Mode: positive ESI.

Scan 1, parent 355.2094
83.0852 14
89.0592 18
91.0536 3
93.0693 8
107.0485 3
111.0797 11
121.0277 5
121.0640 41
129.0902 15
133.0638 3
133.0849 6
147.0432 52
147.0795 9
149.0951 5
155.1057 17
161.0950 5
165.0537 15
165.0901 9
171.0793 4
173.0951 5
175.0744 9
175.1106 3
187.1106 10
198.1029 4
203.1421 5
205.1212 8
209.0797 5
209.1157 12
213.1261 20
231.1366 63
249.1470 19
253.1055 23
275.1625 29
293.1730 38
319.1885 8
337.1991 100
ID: The ion is C19H31O6+. Class: Organooxygen compounds. Confidence 0.98. RT = 7.2 min.
Fragment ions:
- 83.0852: C6H11+
- 89.0592: C4H9O2+
- 93.0693: C7H9+
- 111.0797: C7H11O+
- 121.0277: C7H5O2+
- 121.0640: C8H9O+
- 129.0902: C7H13O2+
- 133.0849: C6H13O3+
- 147.0432: C9H7O2+
- 147.0795: C10H11O+
- 149.0951: C10H13O+
- 155.1057: C9H15O2+
- 161.0950: C11H13O+
- 165.0537: C9H9O3+
- 165.0901: C10H13O2+
- 171.0793: C12H11O+
- 173.0951: C12H13O+
- 175.0744: C11H11O2+
- 187.1106: C13H15O+
- 203.1421: C14H19O+
- 205.1212: C13H17O2+
- 209.0797: C11H13O4+
- 209.1157: C12H17O3+
- 249.1470: C15H21O3+
- 253.1055: C13H17O5+
- 275.1625: C17H23O3+ (loss of C2H8O3)
- 293.1730: C17H25O4+ (loss of C2H6O2)
- 319.1885: C19H27O4+ (loss of 2 H2O)
- 337.1991: C19H29O5+ (loss of H2O)

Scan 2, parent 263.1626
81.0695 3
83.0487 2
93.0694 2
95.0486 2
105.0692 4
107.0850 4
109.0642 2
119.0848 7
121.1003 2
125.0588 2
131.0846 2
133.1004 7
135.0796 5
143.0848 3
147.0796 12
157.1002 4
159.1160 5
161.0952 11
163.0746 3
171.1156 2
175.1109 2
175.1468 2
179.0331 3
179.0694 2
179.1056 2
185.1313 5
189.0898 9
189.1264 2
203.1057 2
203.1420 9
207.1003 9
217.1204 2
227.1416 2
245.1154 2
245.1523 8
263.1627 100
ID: The ion is C16H23O3+. Confidence 1.00. RT = 7.3 min.
Fragment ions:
- 81.0695: C6H9+
- 83.0487: C5H7O+
- 93.0694: C7H9+
- 95.0486: C6H7O+
- 105.0692: C8H9+
- 107.0850: C8H11+
- 109.0642: C7H9O+
- 119.0848: C9H11+
- 121.1003: C9H13+
- 125.0588: C7H9O2+
- 131.0846: C10H11+
- 133.1004: C10H13+
- 135.0796: C9H11O+
- 143.0848: C11H11+
- 147.0796: C10H11O+
- 157.1002: C12H13+
- 159.1160: C12H15+
- 161.0952: C11H13O+
- 163.0746: C10H11O2+
- 171.1156: C13H15+ (loss of C3H8O3)
- 175.1109: C12H15O+ (loss of C4H8O2)
- 175.1468: C13H19+ (loss of C3H4O3)
- 179.0694: C10H11O3+ (loss of C6H12)
- 179.1056: C11H15O2+ (loss of C5H8O)
- 185.1313: C14H17+ (loss of C2H6O3)
- 189.0898: C12H13O2+ (loss of C4H10O)
- 189.1264: C13H17O+ (loss of C3H6O2)
- 203.1057: C13H15O2+ (loss of C3H8O)
- 203.1420: C14H19O+ (loss of C2H4O2)
- 207.1003: C12H15O3+ (loss of C4H8)
- 217.1204: C14H17O2+ (loss of C2H6O)
- 227.1416: C16H19O+ (loss of 2 H2O)
- 245.1523: C16H21O2+ (loss of H2O)
- 263.1627: precursor

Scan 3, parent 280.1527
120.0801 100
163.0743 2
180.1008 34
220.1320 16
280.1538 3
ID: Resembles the [M+H]+ spectrum of 3-hydroxypentanoyl phenylalanine (CCC(O)CC(=O)NC(Cc1ccccc1)C(=O)O, m/z 266.1387); the precursor differs by +CH2. That gives C15H21NO4 ([M+H]+). Most simply one more CH2 (methylated form or homolog), position undetermined. RT = 7.3 min.
Fragment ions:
- 120.0801: C8H10N+
- 163.0743: C10H11O2+
- 180.1008: C10H14NO2+
- 220.1320: C13H18NO2+ (loss of C2H4O2)
- 280.1538: precursor

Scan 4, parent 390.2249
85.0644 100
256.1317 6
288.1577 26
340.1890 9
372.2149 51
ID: The ion is C22H32NO5+. Confidence 1.00. RT = 7.3 min.
Fragment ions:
- 85.0644: C5H9O+
- 256.1317: C16H18NO2+
- 288.1577: C17H22NO3+
- 340.1890: C21H26NO3+ (loss of CH6O2)
- 372.2149: C22H30NO4+ (loss of H2O)

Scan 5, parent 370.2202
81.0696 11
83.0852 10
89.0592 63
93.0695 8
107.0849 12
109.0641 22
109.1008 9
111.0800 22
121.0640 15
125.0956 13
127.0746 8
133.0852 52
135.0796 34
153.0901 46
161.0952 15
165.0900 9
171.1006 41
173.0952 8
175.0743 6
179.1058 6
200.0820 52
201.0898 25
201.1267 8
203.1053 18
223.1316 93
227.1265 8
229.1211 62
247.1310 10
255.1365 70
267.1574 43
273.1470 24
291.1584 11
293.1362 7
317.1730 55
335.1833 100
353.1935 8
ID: Ion C19H32NO6+, likely [M+NH4]+ of C19H28O6; structure open. Confidence 0.95. RT = 7.3 min.
Fragment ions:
- 81.0696: C6H9+
- 83.0852: C6H11+
- 89.0592: C4H9O2+
- 93.0695: C7H9+
- 107.0849: C8H11+
- 109.0641: C7H9O+
- 109.1008: C8H13+
- 111.0800: C7H11O+
- 121.0640: C8H9O+
- 125.0956: C8H13O+
- 127.0746: C7H11O2+
- 133.0852: C6H13O3+
- 135.0796: C9H11O+
- 153.0901: C9H13O2+
- 161.0952: C11H13O+
- 165.0900: C10H13O2+
- 171.1006: C9H15O3+
- 173.0952: C12H13O+
- 175.0743: C11H11O2+
- 179.1058: C11H15O2+
- 200.0820: C13H12O2+•
- 201.0898: C13H13O2+
- 201.1267: C14H17O+
- 203.1053: C13H15O2+
- 223.1316: C13H19O3+
- 227.1265: C12H19O4+
- 255.1365: C17H19O2+
- 267.1574: C15H23O4+
- 273.1470: C17H21O3+ (loss of C2H11NO3)
- 293.1362: C16H21O5+ (loss of C3H11NO)
- 317.1730: C19H25O4+ (loss of 2 H2O + NH3)
- 335.1833: C19H27O5+ (loss of H2O + NH3)
- 353.1935: C19H29O6+ (loss of NH3)

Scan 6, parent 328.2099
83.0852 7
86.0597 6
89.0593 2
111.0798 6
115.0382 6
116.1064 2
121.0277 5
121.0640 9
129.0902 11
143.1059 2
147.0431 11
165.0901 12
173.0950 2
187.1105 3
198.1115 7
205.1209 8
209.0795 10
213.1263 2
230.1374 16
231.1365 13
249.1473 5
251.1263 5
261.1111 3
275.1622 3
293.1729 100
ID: The ion is C17H30NO5+. Confidence 0.99. RT = 7.3 min.
Fragment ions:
- 83.0852: C6H11+
- 111.0798: C7H11O+
- 115.0382: C5H7O3+
- 121.0277: C7H5O2+
- 121.0640: C8H9O+
- 129.0902: C7H13O2+
- 147.0431: C9H7O2+
- 165.0901: C10H13O2+
- 198.1115: C10H16NO3+
- 230.1374: C11H20NO4+ (loss of C6H10O)
- 231.1365: C15H19O2+ (loss of C2H11NO3)
- 249.1473: C15H21O3+ (loss of C2H9NO2)
- 251.1263: C14H19O4+ (loss of C3H11NO)
- 293.1729: C17H25O4+ (loss of H2O + NH3)

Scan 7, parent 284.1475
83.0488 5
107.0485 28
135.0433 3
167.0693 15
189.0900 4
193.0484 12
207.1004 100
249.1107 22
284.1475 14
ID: Ion C14H22NO5+, likely [M+NH4]+ of C14H18O5; structure open. Confidence 0.98. RT = 7.3 min.
Fragment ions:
- 83.0488: C5H7O+
- 107.0485: C7H7O+
- 167.0693: C9H11O3+
- 189.0900: C12H13O2+ (loss of C2H9NO3)
- 207.1004: C12H15O3+ (loss of C2H7NO2)
- 249.1107: C14H17O4+ (loss of H2O + NH3)
- 284.1475: precursor

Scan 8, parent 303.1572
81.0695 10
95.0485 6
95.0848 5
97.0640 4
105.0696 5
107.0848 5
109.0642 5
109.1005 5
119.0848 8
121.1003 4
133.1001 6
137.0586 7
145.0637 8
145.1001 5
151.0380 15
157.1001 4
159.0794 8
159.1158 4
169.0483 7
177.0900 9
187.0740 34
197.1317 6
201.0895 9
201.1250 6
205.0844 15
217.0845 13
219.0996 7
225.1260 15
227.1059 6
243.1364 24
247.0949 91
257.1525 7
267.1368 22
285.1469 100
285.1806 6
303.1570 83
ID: The ion is C18H23O4+. Confidence 1.00. RT = 7.3 min.
Fragment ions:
- 81.0695: C6H9+
- 95.0485: C6H7O+
- 95.0848: C7H11+
- 97.0640: C6H9O+
- 105.0696: C8H9+
- 107.0848: C8H11+
- 109.0642: C7H9O+
- 109.1005: C8H13+
- 119.0848: C9H11+
- 121.1003: C9H13+
- 133.1001: C10H13+
- 137.0586: C8H9O2+
- 145.0637: C10H9O+
- 145.1001: C11H13+
- 151.0380: C8H7O3+
- 157.1001: C12H13+
- 159.0794: C11H11O+
- 159.1158: C12H15+
- 169.0483: C8H9O4+
- 177.0900: C11H13O2+
- 187.0740: C12H11O2+
- 197.1317: C15H17+
- 201.0895: C13H13O2+
- 205.0844: C12H13O3+ (loss of C6H10O)
- 217.0845: C13H13O3+ (loss of C5H10O)
- 219.0996: C13H15O3+ (loss of C5H8O)
- 225.1260: C16H17O+ (loss of C2H6O3)
- 227.1059: C15H15O2+ (loss of C3H8O2)
- 243.1364: C16H19O2+ (loss of C2H4O2)
- 247.0949: C14H15O4+ (loss of C4H8)
- 257.1525: C17H21O2+ (loss of CH2O2)
- 267.1368: C18H19O2+ (loss of 2 H2O)
- 285.1469: C18H21O3+ (loss of H2O)
- 303.1570: precursor

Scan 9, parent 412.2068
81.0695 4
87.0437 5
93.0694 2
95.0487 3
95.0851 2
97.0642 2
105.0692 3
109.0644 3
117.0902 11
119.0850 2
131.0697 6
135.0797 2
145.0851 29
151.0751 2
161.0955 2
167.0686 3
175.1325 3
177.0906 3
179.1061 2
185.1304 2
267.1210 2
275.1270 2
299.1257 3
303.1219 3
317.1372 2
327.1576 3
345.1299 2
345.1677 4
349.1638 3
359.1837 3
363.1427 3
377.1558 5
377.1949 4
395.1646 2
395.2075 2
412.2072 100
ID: The ion is C22H31NNaO5+. Another ion of the same compound would help confirm this. Confidence 0.96. RT = 7.3 min.
Fragment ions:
- 81.0695: C6H9+
- 87.0437: C4H7O2+
- 93.0694: C7H9+
- 95.0487: C6H7O+
- 95.0851: C7H11+
- 97.0642: C6H9O+
- 105.0692: C8H9+
- 109.0644: C7H9O+
- 117.0902: C6H13O2+
- 119.0850: C9H11+
- 131.0697: C6H11O3+
- 135.0797: C9H11O+
- 145.0851: C7H13O3+
- 151.0751: C9H11O2+
- 161.0955: C11H13O+
- 167.0686: C9H11O3+
- 175.1325: C9H19O3+
- 177.0906: C11H13O2+
- 179.1061: C11H15O2+
- 185.1304: C14H17+
- 267.1210: C14H19O5+
- 299.1257: C18H19O4+
- 317.1372: C18H21O5+ (loss of C4H10NNa)
- 327.1576: C20H23O4+ (loss of C2H8NNaO)
- 345.1677: C20H25O5+ (loss of C2H6NNa)
- 359.1837: C21H27O5+ (loss of CH4NNa)
- 412.2072: precursor

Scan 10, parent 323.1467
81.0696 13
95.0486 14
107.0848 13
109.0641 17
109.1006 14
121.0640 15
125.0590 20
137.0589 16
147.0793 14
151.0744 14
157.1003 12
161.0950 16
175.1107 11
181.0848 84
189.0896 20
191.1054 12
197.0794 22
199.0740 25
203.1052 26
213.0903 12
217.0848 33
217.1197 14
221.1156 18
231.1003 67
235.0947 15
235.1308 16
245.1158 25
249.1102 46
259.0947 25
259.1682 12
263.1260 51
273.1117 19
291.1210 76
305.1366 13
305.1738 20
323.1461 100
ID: The ion is C17H23O6+. Confidence 1.00. RT = 7.3 min.
Fragment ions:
- 81.0696: C6H9+
- 95.0486: C6H7O+
- 107.0848: C8H11+
- 109.0641: C7H9O+
- 109.1006: C8H13+
- 121.0640: C8H9O+
- 125.0590: C7H9O2+
- 137.0589: C8H9O2+
- 147.0793: C10H11O+
- 151.0744: C9H11O2+
- 157.1003: C12H13+
- 161.0950: C11H13O+
- 175.1107: C12H15O+
- 181.0848: C10H13O3+
- 189.0896: C12H13O2+
- 191.1054: C12H15O2+
- 197.0794: C10H13O4+
- 203.1052: C13H15O2+
- 213.0903: C14H13O2+
- 217.0848: C13H13O3+
- 221.1156: C13H17O3+
- 231.1003: C14H15O3+ (loss of C3H8O3)
- 235.0947: C13H15O4+ (loss of C4H8O2)
- 235.1308: C14H19O3+ (loss of C3H4O3)
- 245.1158: C15H17O3+ (loss of C2H6O3)
- 249.1102: C14H17O4+ (loss of C3H6O2)
- 259.0947: C15H15O4+ (loss of C2H8O2)
- 263.1260: C15H19O4+ (loss of C2H4O2)
- 291.1210: C16H19O5+ (loss of CH4O)
- 305.1366: C17H21O5+ (loss of H2O)
- 323.1461: precursor

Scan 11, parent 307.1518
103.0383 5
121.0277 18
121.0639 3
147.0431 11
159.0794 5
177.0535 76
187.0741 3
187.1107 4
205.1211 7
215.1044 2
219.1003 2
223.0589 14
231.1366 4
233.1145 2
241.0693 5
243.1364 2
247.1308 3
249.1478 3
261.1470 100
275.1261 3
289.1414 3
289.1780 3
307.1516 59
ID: The ion is C17H23O5+. Confidence 0.99. RT = 7.3 min.
Fragment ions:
- 103.0383: C4H7O3+
- 121.0277: C7H5O2+
- 147.0431: C9H7O2+
- 159.0794: C11H11O+
- 177.0535: C10H9O3+
- 205.1211: C13H17O2+
- 223.0589: C11H11O5+ (loss of C6H12)
- 231.1366: C15H19O2+ (loss of C2H4O3)
- 261.1470: C16H21O3+ (loss of CH2O2)
- 307.1516: precursor

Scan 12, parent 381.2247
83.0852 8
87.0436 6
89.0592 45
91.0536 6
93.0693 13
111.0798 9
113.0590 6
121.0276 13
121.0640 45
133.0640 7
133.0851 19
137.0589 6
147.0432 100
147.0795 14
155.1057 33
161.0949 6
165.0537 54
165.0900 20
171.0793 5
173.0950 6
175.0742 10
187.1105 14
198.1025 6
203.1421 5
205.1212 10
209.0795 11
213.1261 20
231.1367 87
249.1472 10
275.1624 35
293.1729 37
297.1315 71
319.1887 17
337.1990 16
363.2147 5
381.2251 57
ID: The ion is C21H33O6+. Confidence 0.97. RT = 7.4 min.
Fragment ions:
- 83.0852: C6H11+
- 87.0436: C4H7O2+
- 91.0536: C7H7+
- 93.0693: C7H9+
- 111.0798: C7H11O+
- 113.0590: C6H9O2+
- 121.0276: C7H5O2+
- 121.0640: C8H9O+
- 133.0640: C9H9O+
- 137.0589: C8H9O2+
- 147.0432: C9H7O2+
- 147.0795: C10H11O+
- 155.1057: C9H15O2+
- 161.0949: C11H13O+
- 165.0537: C9H9O3+
- 165.0900: C10H13O2+
- 171.0793: C12H11O+
- 173.0950: C12H13O+
- 175.0742: C11H11O2+
- 187.1105: C13H15O+
- 203.1421: C14H19O+
- 205.1212: C13H17O2+
- 209.0795: C11H13O4+
- 231.1367: C15H19O2+
- 249.1472: C15H21O3+
- 275.1624: C17H23O3+
- 293.1729: C17H25O4+ (loss of C4H8O2)
- 297.1315: C15H21O6+ (loss of C6H12)
- 319.1887: C19H27O4+ (loss of C2H6O2)
- 337.1990: C19H29O5+ (loss of C2H4O)
- 363.2147: C21H31O5+ (loss of H2O)
- 381.2251: precursor

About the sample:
Source given for the study: environmental samples
Acquired on: Q Exactive
Study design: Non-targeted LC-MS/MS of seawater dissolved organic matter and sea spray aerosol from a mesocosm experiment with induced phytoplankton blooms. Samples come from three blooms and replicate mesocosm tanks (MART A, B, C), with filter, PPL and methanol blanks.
Sample: extract: PPL solid-phase extraction; bloom: 3; material: seawater dissolved organic matter; setting: BEAST 2018 mesocosm experiment
Data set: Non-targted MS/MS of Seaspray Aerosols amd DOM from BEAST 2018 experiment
Keywords: DOM, Seaspray, Aerosol
